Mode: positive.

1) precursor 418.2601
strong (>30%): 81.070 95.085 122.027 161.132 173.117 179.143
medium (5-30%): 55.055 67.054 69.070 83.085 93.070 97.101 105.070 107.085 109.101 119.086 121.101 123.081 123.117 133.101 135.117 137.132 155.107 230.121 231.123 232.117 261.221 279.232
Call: Ion C21H40NO5S+, likely [M+H]+ of C21H39NO5S; structure open. RT = 294 s.
Peak formulas, by exact mass: 55.055 = C4H7+ | 67.054 = C5H7+ | 69.070 = C5H9+ | 81.070 = C6H9+ | 83.085 = C6H11+ | 93.070 = C7H9+ | 95.085 = C7H11+ | 97.101 = C7H13+ | 105.070 = C8H9+ | 107.085 = C8H11+ | 109.101 = C8H13+ | 119.086 = C9H11+ | 121.101 = C9H13+ | 122.027 = C3H8NO2S+ | 123.081 = C8H11O+ | 123.117 = C9H15+ | 133.101 = C10H13+ | 135.117 = C10H15+ | 137.132 = C10H17+ | 155.107 = C9H15O2+ | 161.132 = C12H17+ | 173.117 = C9H17O3+ | 179.143 = C12H19O+ | 230.121 = C11H20NO2S+ | 231.123 = C11H19O5+ | 232.117 = C10H18NO5+ | 261.221 = C18H29O+ | 279.232 = C18H31O2+

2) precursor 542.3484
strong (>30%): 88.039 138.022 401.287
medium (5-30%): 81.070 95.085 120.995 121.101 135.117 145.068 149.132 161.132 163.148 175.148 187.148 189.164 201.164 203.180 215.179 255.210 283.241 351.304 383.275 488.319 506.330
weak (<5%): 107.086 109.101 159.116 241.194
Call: Ion C29H52NO6S+, likely [M+H]+ of C29H51NO6S; structure open. Class: Steroids and steroid derivatives. RT = 296 s.
Peak formulas, by exact mass: 81.070 = C6H9+ | 88.039 = C3H6NO2+ | 95.085 = C7H11+ | 107.086 = C8H11+ | 109.101 = C8H13+ | 120.995 = C3H5O3S+ | 121.101 = C9H13+ | 135.117 = C10H15+ | 138.022 = C3H8NO3S+ | 145.068 = C7H13OS+ | 149.132 = C11H17+ | 159.116 = C12H15+ | 161.132 = C12H17+ | 163.148 = C12H19+ | 175.148 = C13H19+ | 187.148 = C14H19+ | 189.164 = C14H21+ | 201.164 = C15H21+ | 203.180 = C15H23+ | 215.179 = C16H23+ | 241.194 = C18H25+ | 255.210 = C19H27+ | 283.241 = C21H31+ | 351.304 = C26H39+ | 401.287 = C26H41OS+ | 488.319 = C29H46NO3S+ loss of 3 H2O | 506.330 = C29H48NO4S+ loss of 2 H2O

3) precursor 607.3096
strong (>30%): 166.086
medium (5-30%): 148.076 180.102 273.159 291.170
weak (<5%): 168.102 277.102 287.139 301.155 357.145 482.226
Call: Ion formula C33H43N4O7+; adduct and structure open. Class: Tetrapyrroles and derivatives. RT = 296 s.
Peak formulas, by exact mass: 148.076 = C9H10NO+ | 166.086 = C9H12NO2+ | 180.102 = C10H14NO2+ | 273.159 = C16H21N2O2+ | 291.170 = C16H23N2O3+

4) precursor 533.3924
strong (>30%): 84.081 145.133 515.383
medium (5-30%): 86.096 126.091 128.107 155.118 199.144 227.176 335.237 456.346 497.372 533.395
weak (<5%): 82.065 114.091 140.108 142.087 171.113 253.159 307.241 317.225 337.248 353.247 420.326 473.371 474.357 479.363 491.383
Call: Ion C31H53N2O5+, likely [M+H]+ of C31H52N2O5; structure open. RT = 298 s.
Peak formulas, by exact mass: 84.081 = C5H10N+ | 86.096 = C5H12N+ | 114.091 = C6H12NO+ | 126.091 = C7H12NO+ | 128.107 = C7H14NO+ | 145.133 = C7H17N2O+ | 155.118 = C8H15N2O+ | 199.144 = C10H19N2O2+ | 227.176 = C12H23N2O2+ | 456.346 = C29H46NO3+ loss of C2H7NO2 | 474.357 = C29H48NO4+ loss of C2H5NO | 497.372 = C31H49N2O3+ loss of 2 H2O | 515.383 = C31H51N2O4+ loss of H2O | 533.395 = precursor
Structure candidates for C31H52N2O5 [M+H]+, most likely first: CC(=O)NCCCCCNC(=O)CCC(C)C1CCC2C3C(O)CC4CC(O)CCC4(C)C3CC(=O)C12C (in silico) (15%) | CC(=O)NCCCCCNC(=O)CCC(C)C1CCC2C3C(=O)C(O)C4CC(O)CCC4(C)C3CCC12C (in silico) (5%) | something else (80%)

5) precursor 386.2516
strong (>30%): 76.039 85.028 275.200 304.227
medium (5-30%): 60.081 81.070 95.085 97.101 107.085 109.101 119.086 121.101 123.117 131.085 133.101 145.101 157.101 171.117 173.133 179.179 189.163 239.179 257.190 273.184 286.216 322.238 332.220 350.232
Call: Lipid: CAR 13:2;O2 (C20H35NO6, [M+H]+). Only the carbons, unsaturation and extra oxygens of the chain are known. RT = 300 s.
Peak formulas, by exact mass: 60.081 = C3H10N+ | 76.039 = C2H6NO2+ | 81.070 = C6H9+ | 85.028 = C4H5O2+ | 95.085 = C7H11+ | 97.101 = C7H13+ | 107.085 = C8H11+ | 109.101 = C8H13+ | 119.086 = C9H11+ | 121.101 = C9H13+ | 123.117 = C9H15+ | 131.085 = C10H11+ | 133.101 = C10H13+ | 145.101 = C11H13+ | 157.101 = C12H13+ | 171.117 = C13H15+ | 173.133 = C13H17+ | 179.179 = C13H23+ | 189.163 = C14H21+ | 239.179 = C18H23+ | 257.190 = C18H25O+ | 273.184 = C18H25O2+ | 275.200 = C18H27O2+ | 286.216 = C19H28NO+ | 304.227 = C19H30NO2+ loss of CH6O4 | 322.238 = C19H32NO3+ loss of CH2O2 + H2O | 350.232 = C20H32NO4+ loss of 2 H2O

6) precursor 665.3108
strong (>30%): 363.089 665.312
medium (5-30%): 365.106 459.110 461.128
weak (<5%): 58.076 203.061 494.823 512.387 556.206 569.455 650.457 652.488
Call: Ion C32H50NaO13+, likely [M+Na]+ of C32H50O13; structure open. RT = 301 s.
Peak formulas, by exact mass: 363.089 = C12H20NaO11+ | 459.110 = C17H24NaO13+ | 665.312 = precursor
Structure candidates for C32H50O13 [M+Na]+, most likely first: Steviolbioside, C=C1CC23CCC4C(C)(C(=O)O)CCCC4(C)C2CCC1(OC1OC(CO)C(O)C(O)C1OC1OC(CO)C(O)C(O)C1O)C3 (11%) | something else (89%)

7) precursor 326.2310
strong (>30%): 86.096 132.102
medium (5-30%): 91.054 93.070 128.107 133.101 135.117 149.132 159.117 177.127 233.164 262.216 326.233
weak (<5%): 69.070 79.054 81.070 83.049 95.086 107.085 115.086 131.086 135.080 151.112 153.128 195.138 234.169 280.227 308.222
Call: Level 3: related to the [M+H]+ ion of 3-hydroxylauroyl leucine, CCCCCCCCCC(O)CC(=O)NC(CC(C)C)C(=O)O, with -H4 (-4.0313 Da). 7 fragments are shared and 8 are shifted. Likely C18H31NO4, observed as [M+H]+. Most simply four fewer hydrogens (two more double bonds or rings), position undetermined. The link is tentative. RT = 307 s.
Peak formulas, by exact mass: 69.070 = C5H9+ | 79.054 = C6H7+ | 81.070 = C6H9+ | 86.096 = C5H12N+ | 91.054 = C7H7+ | 93.070 = C7H9+ | 95.086 = C7H11+ | 107.085 = C8H11+ | 132.102 = C6H14NO2+ | 159.117 = C12H15+ | 177.127 = C12H17O+ | 262.216 = C17H28NO+ loss of CH2O2 + H2O | 280.227 = C17H30NO2+ loss of CH2O2 | 308.222 = C18H30NO3+ loss of H2O | 326.233 = precursor

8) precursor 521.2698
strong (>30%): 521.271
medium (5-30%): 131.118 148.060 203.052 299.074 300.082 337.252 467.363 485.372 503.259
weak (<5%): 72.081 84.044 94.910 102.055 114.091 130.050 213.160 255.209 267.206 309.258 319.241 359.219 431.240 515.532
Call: Ion C26H42NaO9+, likely [M+Na]+ of C26H42O9; structure open. RT = 308 s.
Peak formulas, by exact mass: 203.052 = C6H12NaO6+ | 299.074 = C11H16NaO8+ | 309.258 = C23H33+ | 319.241 = C24H31+ | 337.252 = C24H33O+ | 359.219 = C20H32NaO4+ | 431.240 = C23H36NaO6+ loss of C3H6O3 | 521.271 = precursor

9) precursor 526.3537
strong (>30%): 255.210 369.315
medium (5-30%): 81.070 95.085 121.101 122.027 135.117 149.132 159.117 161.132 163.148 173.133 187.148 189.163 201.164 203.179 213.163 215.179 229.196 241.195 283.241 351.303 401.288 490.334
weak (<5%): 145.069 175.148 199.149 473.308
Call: Ion C29H52NO5S+, likely [M+H]+ of C29H51NO5S; structure open. Class: Steroids and steroid derivatives. RT = 308 s.
Peak formulas, by exact mass: 81.070 = C6H9+ | 95.085 = C7H11+ | 121.101 = C9H13+ | 122.027 = C3H8NO2S+ | 135.117 = C10H15+ | 149.132 = C11H17+ | 159.117 = C12H15+ | 161.132 = C12H17+ | 163.148 = C12H19+ | 173.133 = C13H17+ | 187.148 = C14H19+ | 189.163 = C14H21+ | 201.164 = C15H21+ | 203.179 = C15H23+ | 213.163 = C16H21+ | 215.179 = C16H23+ | 229.196 = C17H25+ | 241.195 = C18H25+ | 255.210 = C19H27+ | 283.241 = C21H31+ | 351.303 = C26H39+ | 369.315 = C26H41O+ | 401.288 = C26H41OS+ | 490.334 = C29H48NO3S+ loss of 2 H2O

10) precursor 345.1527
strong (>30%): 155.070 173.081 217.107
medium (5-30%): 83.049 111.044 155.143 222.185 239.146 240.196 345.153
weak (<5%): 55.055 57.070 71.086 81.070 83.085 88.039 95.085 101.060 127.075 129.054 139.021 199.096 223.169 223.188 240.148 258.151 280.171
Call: Ion formula C16H25O8+; adduct and structure open. RT = 308 s.
Peak formulas, by exact mass: 55.055 = C4H7+ | 83.049 = C5H7O+ | 83.085 = C6H11+ | 111.044 = C6H7O2+ | 129.054 = C6H9O3+ | 155.070 = C8H11O3+ | 155.143 = C10H19O+ | 173.081 = C8H13O4+ | 217.107 = C10H17O5+ | 345.153 = precursor

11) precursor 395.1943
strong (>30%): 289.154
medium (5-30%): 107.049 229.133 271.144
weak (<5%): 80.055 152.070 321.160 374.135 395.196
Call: Ion C23H27N2O4+, likely [M+H]+ of C23H26N2O4; structure open. RT = 309 s.
Peak formulas, by exact mass: 107.049 = C7H7O+ | 229.133 = C14H17N2O+ | 271.144 = C16H19N2O2+ | 289.154 = C16H21N2O3+ | 395.196 = precursor

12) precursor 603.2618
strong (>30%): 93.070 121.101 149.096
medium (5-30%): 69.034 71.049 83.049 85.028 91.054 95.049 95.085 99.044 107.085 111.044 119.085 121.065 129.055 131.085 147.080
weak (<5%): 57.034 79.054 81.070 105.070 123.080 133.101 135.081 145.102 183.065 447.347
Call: Ion formula C28H43O14+; adduct and structure open. RT = 310 s.
Peak formulas, by exact mass: 69.034 = C4H5O+ | 71.049 = C4H7O+ | 79.054 = C6H7+ | 81.070 = C6H9+ | 83.049 = C5H7O+ | 85.028 = C4H5O2+ | 91.054 = C7H7+ | 93.070 = C7H9+ | 95.049 = C6H7O+ | 95.085 = C7H11+ | 99.044 = C5H7O2+ | 107.085 = C8H11+ | 111.044 = C6H7O2+ | 119.085 = C9H11+ | 121.065 = C8H9O+ | 121.101 = C9H13+ | 129.055 = C6H9O3+ | 131.085 = C10H11+ | 147.080 = C10H11O+ | 149.096 = C10H13O+

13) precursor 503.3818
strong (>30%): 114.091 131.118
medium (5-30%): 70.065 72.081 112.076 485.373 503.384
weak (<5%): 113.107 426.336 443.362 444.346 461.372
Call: Ion C30H51N2O4+, likely [M+H]+ of C30H50N2O4; structure open. Class: Steroids and steroid derivatives. RT = 317 s.
Peak formulas, by exact mass: 70.065 = C4H8N+ | 72.081 = C4H10N+ | 112.076 = C6H10NO+ | 113.107 = C6H13N2+ | 114.091 = C6H12NO+ | 131.118 = C6H15N2O+ | 485.373 = C30H49N2O3+ loss of H2O | 503.384 = precursor
Structure candidates for C30H50N2O4 [M+H]+, most likely first: CC(=O)NCCCCNC(=O)CCC(C)C1CCC2C3CCC4CC(O)CCC4(C)C3CC(=O)C12C (in silico) (13%) | CC(=O)NCCCCNC(=O)CC=C(C)C1CCC2C3C(O)CC4CC(O)CCC4(C)C3CCC12C (in silico) (3%) | something else (84%)

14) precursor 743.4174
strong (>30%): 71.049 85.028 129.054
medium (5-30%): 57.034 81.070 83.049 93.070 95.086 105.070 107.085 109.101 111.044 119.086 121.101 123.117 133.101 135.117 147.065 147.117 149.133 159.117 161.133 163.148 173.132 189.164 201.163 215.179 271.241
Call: Ion formula C38H63O14+; adduct and structure open. Class: Prenol lipids. RT = 320 s.
Peak formulas, by exact mass: 57.034 = C3H5O+ | 71.049 = C4H7O+ | 81.070 = C6H9+ | 83.049 = C5H7O+ | 85.028 = C4H5O2+ | 93.070 = C7H9+ | 95.086 = C7H11+ | 105.070 = C8H9+ | 107.085 = C8H11+ | 109.101 = C8H13+ | 111.044 = C6H7O2+ | 119.086 = C9H11+ | 121.101 = C9H13+ | 123.117 = C9H15+ | 129.054 = C6H9O3+ | 133.101 = C10H13+ | 135.117 = C10H15+ | 147.065 = C6H11O4+ | 147.117 = C11H15+ | 149.133 = C11H17+ | 159.117 = C12H15+ | 161.133 = C12H17+ | 163.148 = C12H19+ | 173.132 = C13H17+ | 189.164 = C14H21+ | 201.163 = C15H21+ | 215.179 = C16H23+ | 271.241 = C20H31+

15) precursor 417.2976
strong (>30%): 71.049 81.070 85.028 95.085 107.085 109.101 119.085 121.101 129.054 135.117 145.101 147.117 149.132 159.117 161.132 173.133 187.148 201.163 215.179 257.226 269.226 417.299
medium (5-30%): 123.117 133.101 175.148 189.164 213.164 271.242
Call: Ion formula C26H41O4+; adduct and structure open. RT = 320 s.
Peak formulas, by exact mass: 71.049 = C4H7O+ | 81.070 = C6H9+ | 85.028 = C4H5O2+ | 95.085 = C7H11+ | 107.085 = C8H11+ | 109.101 = C8H13+ | 119.085 = C9H11+ | 121.101 = C9H13+ | 123.117 = C9H15+ | 129.054 = C6H9O3+ | 133.101 = C10H13+ | 135.117 = C10H15+ | 145.101 = C11H13+ | 147.117 = C11H15+ | 149.132 = C11H17+ | 159.117 = C12H15+ | 161.132 = C12H17+ | 173.133 = C13H17+ | 175.148 = C13H19+ | 187.148 = C14H19+ | 189.164 = C14H21+ | 201.163 = C15H21+ | 213.164 = C16H21+ | 215.179 = C16H23+ | 257.226 = C19H29+ | 269.226 = C20H29+ | 271.242 = C20H31+ | 417.299 = precursor

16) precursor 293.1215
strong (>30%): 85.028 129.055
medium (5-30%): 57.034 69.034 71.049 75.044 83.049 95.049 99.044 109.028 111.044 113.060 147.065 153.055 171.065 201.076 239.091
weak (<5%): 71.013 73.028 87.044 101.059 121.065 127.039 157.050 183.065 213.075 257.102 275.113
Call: Ion formula C12H21O8+; adduct and structure open. RT = 320 s.
Peak formulas, by exact mass: 57.034 = C3H5O+ | 69.034 = C4H5O+ | 71.049 = C4H7O+ | 73.028 = C3H5O2+ | 75.044 = C3H7O2+ | 83.049 = C5H7O+ | 85.028 = C4H5O2+ | 95.049 = C6H7O+ | 99.044 = C5H7O2+ | 109.028 = C6H5O2+ | 111.044 = C6H7O2+ | 113.060 = C6H9O2+ | 127.039 = C6H7O3+ | 129.055 = C6H9O3+ | 147.065 = C6H11O4+ | 153.055 = C8H9O3+ | 157.050 = C7H9O4+ | 171.065 = C8H11O4+ | 201.076 = C9H13O5+ loss of C3H8O3 | 239.091 = C12H15O5+ loss of 3 H2O

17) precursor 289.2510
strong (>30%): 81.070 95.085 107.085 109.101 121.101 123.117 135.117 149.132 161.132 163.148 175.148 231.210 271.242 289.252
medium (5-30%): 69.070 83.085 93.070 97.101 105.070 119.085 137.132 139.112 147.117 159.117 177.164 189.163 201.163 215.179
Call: Ion formula C20H33O+; adduct and structure open. RT = 320 s.
Peak formulas, by exact mass: 69.070 = C5H9+ | 81.070 = C6H9+ | 83.085 = C6H11+ | 93.070 = C7H9+ | 95.085 = C7H11+ | 97.101 = C7H13+ | 105.070 = C8H9+ | 107.085 = C8H11+ | 109.101 = C8H13+ | 119.085 = C9H11+ | 121.101 = C9H13+ | 123.117 = C9H15+ | 135.117 = C10H15+ | 137.132 = C10H17+ | 139.112 = C9H15O+ | 147.117 = C11H15+ | 149.132 = C11H17+ | 159.117 = C12H15+ | 161.132 = C12H17+ | 163.148 = C12H19+ | 175.148 = C13H19+ | 177.164 = C13H21+ | 189.163 = C14H21+ | 201.163 = C15H21+ loss of C5H12O | 215.179 = C16H23+ loss of C4H10O | 231.210 = C17H27+ loss of C3H6O | 271.242 = C20H31+ loss of H2O | 289.252 = precursor

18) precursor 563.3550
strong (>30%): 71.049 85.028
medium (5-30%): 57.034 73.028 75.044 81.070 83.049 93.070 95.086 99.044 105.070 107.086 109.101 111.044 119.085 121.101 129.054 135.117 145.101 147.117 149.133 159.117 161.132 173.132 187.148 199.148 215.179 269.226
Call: Ion formula C32H51O8+; adduct and structure open. RT = 321 s.
Peak formulas, by exact mass: 57.034 = C3H5O+ | 71.049 = C4H7O+ | 73.028 = C3H5O2+ | 75.044 = C3H7O2+ | 81.070 = C6H9+ | 83.049 = C5H7O+ | 85.028 = C4H5O2+ | 93.070 = C7H9+ | 95.086 = C7H11+ | 99.044 = C5H7O2+ | 105.070 = C8H9+ | 107.086 = C8H11+ | 109.101 = C8H13+ | 111.044 = C6H7O2+ | 119.085 = C9H11+ | 121.101 = C9H13+ | 129.054 = C6H9O3+ | 135.117 = C10H15+ | 145.101 = C11H13+ | 147.117 = C11H15+ | 149.133 = C11H17+ | 159.117 = C12H15+ | 161.132 = C12H17+ | 173.132 = C13H17+ | 187.148 = C14H19+ | 199.148 = C15H19+ | 215.179 = C16H23+ | 269.226 = C20H29+

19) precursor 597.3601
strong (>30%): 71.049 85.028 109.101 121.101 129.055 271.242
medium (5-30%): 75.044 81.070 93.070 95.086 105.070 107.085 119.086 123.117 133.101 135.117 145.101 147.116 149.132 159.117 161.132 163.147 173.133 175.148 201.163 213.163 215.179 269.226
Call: Ion formula C32H53O10+; adduct and structure open. Class: Prenol lipids. RT = 321 s.
Peak formulas, by exact mass: 71.049 = C4H7O+ | 75.044 = C3H7O2+ | 81.070 = C6H9+ | 85.028 = C4H5O2+ | 93.070 = C7H9+ | 95.086 = C7H11+ | 105.070 = C8H9+ | 107.085 = C8H11+ | 109.101 = C8H13+ | 119.086 = C9H11+ | 121.101 = C9H13+ | 123.117 = C9H15+ | 129.055 = C6H9O3+ | 133.101 = C10H13+ | 135.117 = C10H15+ | 145.101 = C11H13+ | 147.116 = C11H15+ | 149.132 = C11H17+ | 159.117 = C12H15+ | 161.132 = C12H17+ | 163.147 = C12H19+ | 173.133 = C13H17+ | 175.148 = C13H19+ | 201.163 = C15H21+ | 213.163 = C16H21+ | 215.179 = C16H23+ | 269.226 = C20H29+ | 271.242 = C20H31+

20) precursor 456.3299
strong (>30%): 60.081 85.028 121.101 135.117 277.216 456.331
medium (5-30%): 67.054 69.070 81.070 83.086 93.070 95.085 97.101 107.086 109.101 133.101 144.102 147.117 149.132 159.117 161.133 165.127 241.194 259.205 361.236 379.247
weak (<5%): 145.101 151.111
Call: Fragments are those of a acylcarnitine. Mass fits CAR 18:2;O2, C25H45NO6, as [M+H]+. Only the carbons, unsaturation and extra oxygens of the chain are known. RT = 325 s.
Peak formulas, by exact mass: 60.081 = C3H10N+ | 67.054 = C5H7+ | 69.070 = C5H9+ | 81.070 = C6H9+ | 83.086 = C6H11+ | 85.028 = C4H5O2+ | 93.070 = C7H9+ | 95.085 = C7H11+ | 97.101 = C7H13+ | 107.086 = C8H11+ | 109.101 = C8H13+ | 121.101 = C9H13+ | 133.101 = C10H13+ | 135.117 = C10H15+ | 144.102 = C7H14NO2+ | 145.101 = C11H13+ | 147.117 = C11H15+ | 149.132 = C11H17+ | 151.111 = C10H15O+ | 159.117 = C12H15+ | 161.133 = C12H17+ | 165.127 = C11H17O+ | 241.194 = C18H25+ | 277.216 = C18H29O2+ | 361.236 = C22H33O4+ loss of C3H13NO2 | 379.247 = C22H35O5+ loss of C3H11NO | 456.331 = precursor

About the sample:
Sample origin: Ursus thibetanus
Instrument: Q Exactive
Preparation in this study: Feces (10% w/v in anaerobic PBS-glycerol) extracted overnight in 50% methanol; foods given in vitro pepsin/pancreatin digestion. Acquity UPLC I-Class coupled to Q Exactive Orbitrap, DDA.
Material: feces
Method: LC-MS/MS, Q Exactive, DDA
Extract: 50% methanol
Dataset: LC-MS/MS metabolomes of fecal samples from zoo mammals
